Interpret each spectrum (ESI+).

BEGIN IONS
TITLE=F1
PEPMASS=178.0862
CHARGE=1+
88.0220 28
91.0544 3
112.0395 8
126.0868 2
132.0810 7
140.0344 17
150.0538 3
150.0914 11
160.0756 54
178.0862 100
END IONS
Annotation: Composition C10H12NO2+; not identified further. Elutes at 2.3 min.

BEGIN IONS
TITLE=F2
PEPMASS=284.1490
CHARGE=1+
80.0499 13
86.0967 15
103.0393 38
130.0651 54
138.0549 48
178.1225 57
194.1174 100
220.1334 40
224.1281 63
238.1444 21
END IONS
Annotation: Composition C14H22NO5+; not identified further. Likely class: Carboxylic acids and derivatives. Elutes at 2.6 min.

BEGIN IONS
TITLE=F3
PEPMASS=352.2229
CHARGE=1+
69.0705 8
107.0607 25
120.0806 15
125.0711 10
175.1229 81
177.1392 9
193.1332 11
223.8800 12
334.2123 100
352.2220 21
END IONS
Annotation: Ion C18H30N3O4+, likely [M+H]+ of C18H29N3O4; structure open. Likely class: Carboxylic acids and derivatives. Elutes at 2.4 min.

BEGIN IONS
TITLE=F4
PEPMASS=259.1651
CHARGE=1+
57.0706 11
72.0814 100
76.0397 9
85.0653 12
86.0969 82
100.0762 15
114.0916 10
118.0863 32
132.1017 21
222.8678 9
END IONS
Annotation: Ion C12H23N2O4+, likely [M+H]+ of C12H22N2O4; structure open. Likely class: Carboxylic acids and derivatives. Elutes at 2.3 min.
Chance of each structure for C12H22N2O4 [M+H]+: CCC(C)C(NC(=O)C(NC=O)C(C)C)C(=O)O (in silico): 0.07; CCC(C)C(NC=O)C(=O)NC(C(=O)O)C(C)C (in silico): 0.03; not listed: 0.90

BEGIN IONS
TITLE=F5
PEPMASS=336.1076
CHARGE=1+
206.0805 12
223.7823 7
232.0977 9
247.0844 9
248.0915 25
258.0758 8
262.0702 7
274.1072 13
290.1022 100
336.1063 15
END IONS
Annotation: Ion C16H18NO7+, likely [M+H]+ of C16H17NO7; structure open. Elutes at 2.5 min.
Chance of each structure for C16H17NO7 [M+H]+: Salfredin A7, CC(C(=O)O)C1Cc2c(cc3c(c2O)CN(C(C)C(=O)O)C3=O)O1: 0.19; not listed: 0.81

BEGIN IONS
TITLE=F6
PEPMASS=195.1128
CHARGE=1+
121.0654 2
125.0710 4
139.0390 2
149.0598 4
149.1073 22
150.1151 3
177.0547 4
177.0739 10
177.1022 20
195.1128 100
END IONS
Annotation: Composition C10H15N2O2+; not identified further. Elutes at 2.2 min.

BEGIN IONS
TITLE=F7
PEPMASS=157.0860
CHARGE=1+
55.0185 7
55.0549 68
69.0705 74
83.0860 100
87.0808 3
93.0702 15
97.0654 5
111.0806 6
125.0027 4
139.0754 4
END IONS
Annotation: Composition C8H13O3+; not identified further. Elutes at 2.6 min.

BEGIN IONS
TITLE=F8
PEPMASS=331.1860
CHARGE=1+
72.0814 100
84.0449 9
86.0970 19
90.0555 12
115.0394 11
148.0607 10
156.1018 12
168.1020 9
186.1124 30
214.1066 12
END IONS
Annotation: Ion C15H27N2O6+, likely [M+H]+ of C15H26N2O6; structure open. Likely class: Carboxylic acids and derivatives. Elutes at 2.2 min.

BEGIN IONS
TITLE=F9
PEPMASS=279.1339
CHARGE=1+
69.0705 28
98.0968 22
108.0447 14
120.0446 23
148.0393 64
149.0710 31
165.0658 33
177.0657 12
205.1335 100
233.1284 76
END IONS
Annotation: Best ion formula, uncertain: C14H19N2O4+. Elutes at 2.4 min.

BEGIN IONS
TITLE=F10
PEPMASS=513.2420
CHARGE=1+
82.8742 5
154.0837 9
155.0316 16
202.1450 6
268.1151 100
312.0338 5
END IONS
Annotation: Ion C22H38N2NaO10+, likely [2M+Na]+ of C11H19NO5; structure open. Likely class: Carboxylic acids and derivatives. Another ion of the same compound would help confirm this. Elutes at 2.4 min.

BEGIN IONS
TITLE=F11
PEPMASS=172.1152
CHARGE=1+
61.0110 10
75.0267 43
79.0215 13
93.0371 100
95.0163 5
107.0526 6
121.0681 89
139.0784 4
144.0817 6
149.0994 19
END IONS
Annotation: No confident match or formula. Elutes at 2.5 min.

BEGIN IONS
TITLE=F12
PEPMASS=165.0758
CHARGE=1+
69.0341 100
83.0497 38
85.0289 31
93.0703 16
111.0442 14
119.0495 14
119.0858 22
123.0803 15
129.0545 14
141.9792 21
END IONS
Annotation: Ion C6H13O5+, likely [M+H]+ of C6H12O5; structure open. Elutes at 2.5 min.
Chance of each structure for C6H12O5 [M+H]+: 2-deoxyglucose, O=CCC(O)C(O)C(O)CO: 0.14; Arabino-2-deoxyhexose, OCC1OC(O)CC(O)C1O: 0.06; 2-[(1R)-1,2-dihydroxyethyl]oxolane-3,4-diol, OCC(O)C1OCC(O)C1O: 0.05; Rhamnose, CC(O)C(O)C(O)C(O)C=O: 0.03; 1,5-anhydro-glucitol, OCC1OCC(O)C(O)C1O: 0.03; not listed: 0.69

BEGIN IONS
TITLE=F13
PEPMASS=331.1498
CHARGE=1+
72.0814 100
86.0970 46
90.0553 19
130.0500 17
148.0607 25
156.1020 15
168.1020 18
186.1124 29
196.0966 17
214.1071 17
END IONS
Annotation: Ion C14H23N2O7+, likely [M+H]+ of C14H22N2O7; structure open. Likely class: Carboxylic acids and derivatives. Elutes at 2.2 min.

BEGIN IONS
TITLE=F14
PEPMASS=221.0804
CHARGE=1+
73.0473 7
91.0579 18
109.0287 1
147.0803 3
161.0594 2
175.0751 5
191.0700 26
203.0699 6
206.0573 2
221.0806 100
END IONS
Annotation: Ion C12H13O4+, likely [M+H]+ of C12H12O4; structure open. Elutes at 2.5 min.

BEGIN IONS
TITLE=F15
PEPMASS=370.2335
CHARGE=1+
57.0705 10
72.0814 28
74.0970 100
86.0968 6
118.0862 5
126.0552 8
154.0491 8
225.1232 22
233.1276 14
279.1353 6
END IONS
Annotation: Composition C18H32N3O5+; not identified further. Another ion of the same compound would help confirm this. Elutes at 2.4 min.

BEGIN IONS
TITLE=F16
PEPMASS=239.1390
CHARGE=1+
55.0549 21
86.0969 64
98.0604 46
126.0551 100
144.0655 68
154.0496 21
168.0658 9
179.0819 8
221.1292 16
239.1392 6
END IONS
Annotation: Composition C12H19N2O3+; not identified further. Likely class: Carboxylic acids and derivatives. Elutes at 2.4 min.

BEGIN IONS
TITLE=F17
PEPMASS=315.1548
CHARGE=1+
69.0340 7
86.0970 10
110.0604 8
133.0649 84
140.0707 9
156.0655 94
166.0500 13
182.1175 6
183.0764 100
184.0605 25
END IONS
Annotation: Best ion formula, uncertain: C14H23N2O6+. Elutes at 2.4 min.

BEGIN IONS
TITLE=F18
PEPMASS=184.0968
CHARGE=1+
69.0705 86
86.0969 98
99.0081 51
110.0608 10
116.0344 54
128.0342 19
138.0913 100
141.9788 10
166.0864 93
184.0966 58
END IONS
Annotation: Composition C9H14NO3+; not identified further. Possibly formed in the source. Elutes at 2.3 min.

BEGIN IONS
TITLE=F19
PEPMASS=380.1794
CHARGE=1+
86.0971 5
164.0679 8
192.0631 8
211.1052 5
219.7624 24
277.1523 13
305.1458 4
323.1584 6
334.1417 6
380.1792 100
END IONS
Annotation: Not annotated. Elutes at 2.6 min.

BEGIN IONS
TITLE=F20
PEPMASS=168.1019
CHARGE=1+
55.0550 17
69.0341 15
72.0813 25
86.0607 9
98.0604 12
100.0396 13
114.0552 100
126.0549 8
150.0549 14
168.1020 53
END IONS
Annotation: Composition C9H14NO2+; not identified further. Elutes at 2.6 min.
Chance of each structure for C9H15NO3 [M+H-H2O]+: 1-(2-hydroxybutyl)-3-methylpyrrolidine-2,5-dione, CCC(O)CN1C(=O)CC(C)C1=O: 0.13; CC1CC(=O)N(C(C)(C)CO)C1=O: 0.03; not listed: 0.84

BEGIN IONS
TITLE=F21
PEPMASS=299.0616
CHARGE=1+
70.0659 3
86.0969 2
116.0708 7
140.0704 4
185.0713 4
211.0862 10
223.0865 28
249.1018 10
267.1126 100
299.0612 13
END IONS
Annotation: No annotation. Elutes at 2.3 min.

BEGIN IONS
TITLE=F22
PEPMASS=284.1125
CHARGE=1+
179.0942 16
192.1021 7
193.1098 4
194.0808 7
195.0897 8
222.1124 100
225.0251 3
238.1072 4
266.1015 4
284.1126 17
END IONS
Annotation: Composition C13H18NO6+; not identified further. Elutes at 2.3 min.

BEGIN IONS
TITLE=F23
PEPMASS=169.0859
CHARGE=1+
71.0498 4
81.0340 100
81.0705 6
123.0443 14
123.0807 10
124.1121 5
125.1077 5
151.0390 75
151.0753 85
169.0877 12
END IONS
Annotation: Ion C9H13O3+, likely [M+H]+ of C9H12O3; structure open. Elutes at 2.3 min.
Chance of each structure for C9H12O3 [M+H]+: Furfuryl butyrate, CCCC(=O)OCc1ccco1: 0.34; not listed: 0.66

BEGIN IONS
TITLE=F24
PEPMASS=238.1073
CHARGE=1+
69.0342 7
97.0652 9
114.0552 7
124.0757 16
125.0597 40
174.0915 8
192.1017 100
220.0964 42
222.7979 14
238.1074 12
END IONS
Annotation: Composition C12H16NO4+; not identified further. Elutes at 2.4 min.

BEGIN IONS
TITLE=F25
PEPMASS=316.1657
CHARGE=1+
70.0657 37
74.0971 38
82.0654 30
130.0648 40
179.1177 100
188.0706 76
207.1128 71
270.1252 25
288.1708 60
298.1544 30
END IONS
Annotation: Ion C17H22N3O3+, likely [M+H]+ of C17H21N3O3; structure open. Elutes at 2.3 min.

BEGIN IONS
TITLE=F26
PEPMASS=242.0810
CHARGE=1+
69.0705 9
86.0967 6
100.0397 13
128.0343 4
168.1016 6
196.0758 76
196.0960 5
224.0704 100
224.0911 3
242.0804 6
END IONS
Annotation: Ion C14H12NO3+, likely [M+H]+ of C14H11NO3; structure open. Elutes at 2.3 min.
Chance of each structure for C14H11NO3 [M+H]+: 2-(2-formylanilino)benzoic acid, O=Cc1ccccc1Nc1ccccc1C(=O)O: 0.48; 2-(10H-phenoxazin-1-yl)acetic acid, O=C(O)Cc1cccc2c1Nc1ccccc1O2: 0.03; not listed: 0.49

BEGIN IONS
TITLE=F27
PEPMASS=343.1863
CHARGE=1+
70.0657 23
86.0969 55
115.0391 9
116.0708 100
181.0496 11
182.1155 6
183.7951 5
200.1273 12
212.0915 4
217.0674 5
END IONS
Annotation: Ion C16H27N2O6+, likely [M+H]+ of C16H26N2O6; structure open. Likely class: Carboxylic acids and derivatives. Elutes at 2.5 min.
Chance of each structure for C16H26N2O6 [M+H]+: CCC(C)C(NC(=O)CCCC(=O)O)C(=O)N1CCCC1C(=O)O (in silico): 0.12; not listed: 0.88

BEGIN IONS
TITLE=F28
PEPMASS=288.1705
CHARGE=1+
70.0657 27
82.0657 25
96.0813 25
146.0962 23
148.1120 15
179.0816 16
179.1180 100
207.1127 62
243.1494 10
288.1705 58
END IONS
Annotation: Composition C16H22N3O2+; not identified further. Elutes at 2.3 min.

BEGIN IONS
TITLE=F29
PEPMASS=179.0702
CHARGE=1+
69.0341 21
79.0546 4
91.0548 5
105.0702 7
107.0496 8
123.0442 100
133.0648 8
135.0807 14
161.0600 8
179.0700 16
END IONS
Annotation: Composition C10H11O3+; not identified further. Elutes at 2.6 min.

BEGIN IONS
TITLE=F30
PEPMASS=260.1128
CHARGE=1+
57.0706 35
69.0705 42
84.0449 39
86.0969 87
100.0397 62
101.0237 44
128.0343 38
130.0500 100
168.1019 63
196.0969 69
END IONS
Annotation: Ion C11H18NO6+, likely [M+H]+ of C11H17NO6; structure open. Likely class: Carboxylic acids and derivatives. Elutes at 2.5 min.
Chance of each structure for C11H17NO6 [M+H]+: CC(C)CC(NC(=O)C(=O)CCC(=O)O)C(=O)O (in silico): 0.07; CCC(C)C(NC(=O)C(=O)CCC(=O)O)C(=O)O (in silico): 0.04; not listed: 0.89

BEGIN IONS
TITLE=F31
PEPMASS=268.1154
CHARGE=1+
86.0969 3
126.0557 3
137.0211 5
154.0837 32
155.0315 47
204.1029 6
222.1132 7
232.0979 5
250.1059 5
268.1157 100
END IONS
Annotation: Ion C11H19NNaO5+, likely [M+Na]+ of C11H19NO5; structure open. Likely class: Carboxylic acids and derivatives. Elutes at 2.5 min.

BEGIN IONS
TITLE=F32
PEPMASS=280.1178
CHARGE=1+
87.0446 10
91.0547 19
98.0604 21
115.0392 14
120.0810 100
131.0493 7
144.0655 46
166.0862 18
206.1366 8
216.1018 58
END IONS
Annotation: Ion C14H18NO5+, likely [M+H]+ of C14H17NO5; structure open. Likely class: Carboxylic acids and derivatives. Elutes at 2.5 min.
Chance of each structure for C14H17NO5 [M+H]+: 2-[(2-phenylacetyl)amino]hexanedioic acid, O=C(O)CCCC(NC(=O)Cc1ccccc1)C(=O)O: 0.17; 5-[[(1S)-1-carboxy-2-phenylethyl]amino]-5-oxopentanoic acid, O=C(O)CCCC(=O)NC(Cc1ccccc1)C(=O)O: 0.03; not listed: 0.80

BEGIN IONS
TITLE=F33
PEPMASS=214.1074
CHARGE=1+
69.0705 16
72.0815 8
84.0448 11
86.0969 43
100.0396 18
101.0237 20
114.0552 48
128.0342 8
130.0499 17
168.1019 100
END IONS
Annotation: Composition C10H16NO4+; not identified further. Elutes at 2.5 min.

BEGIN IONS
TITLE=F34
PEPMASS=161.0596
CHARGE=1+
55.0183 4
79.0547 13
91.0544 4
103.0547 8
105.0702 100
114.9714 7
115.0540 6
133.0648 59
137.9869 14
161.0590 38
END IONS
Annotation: Composition C10H9O2+; not identified further. Elutes at 2.3 min.

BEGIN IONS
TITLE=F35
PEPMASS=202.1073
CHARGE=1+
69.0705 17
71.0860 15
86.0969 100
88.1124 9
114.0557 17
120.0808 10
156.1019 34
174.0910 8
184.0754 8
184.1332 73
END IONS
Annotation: Ion C9H16NO4+, likely [M+H]+ of C9H15NO4; structure open. Likely class: Carboxylic acids and derivatives. Elutes at 2.5 min.

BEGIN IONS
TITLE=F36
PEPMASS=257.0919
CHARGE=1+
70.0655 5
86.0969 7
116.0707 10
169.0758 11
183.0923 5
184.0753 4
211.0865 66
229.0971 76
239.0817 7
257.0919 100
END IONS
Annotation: Composition C14H13N2O3+; not identified further. Elutes at 2.2 min.

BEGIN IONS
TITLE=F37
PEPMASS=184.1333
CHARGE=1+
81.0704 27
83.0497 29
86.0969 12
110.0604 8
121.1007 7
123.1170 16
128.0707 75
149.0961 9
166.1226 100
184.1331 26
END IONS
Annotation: Composition C10H18NO2+; not identified further. Elutes at 2.5 min.

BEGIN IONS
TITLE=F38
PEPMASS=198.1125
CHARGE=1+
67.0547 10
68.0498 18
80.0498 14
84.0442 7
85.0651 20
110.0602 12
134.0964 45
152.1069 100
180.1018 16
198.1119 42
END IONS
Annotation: Ion C10H16NO3+, likely [M+H]+ of C10H15NO3; structure open. Elutes at 2.4 min.
Chance of each structure for C10H15NO3 [M+H]+: O=C(O)C(O)CCCCn1cccc1 (in silico): 0.14; not listed: 0.86

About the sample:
The study covers: Botrytis cinerea, Bacillus subtilis
Mass spectrometer: Q Exactive HF
Method: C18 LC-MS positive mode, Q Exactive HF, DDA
Title: Botrytis-Bacillus - Interaction
Accession: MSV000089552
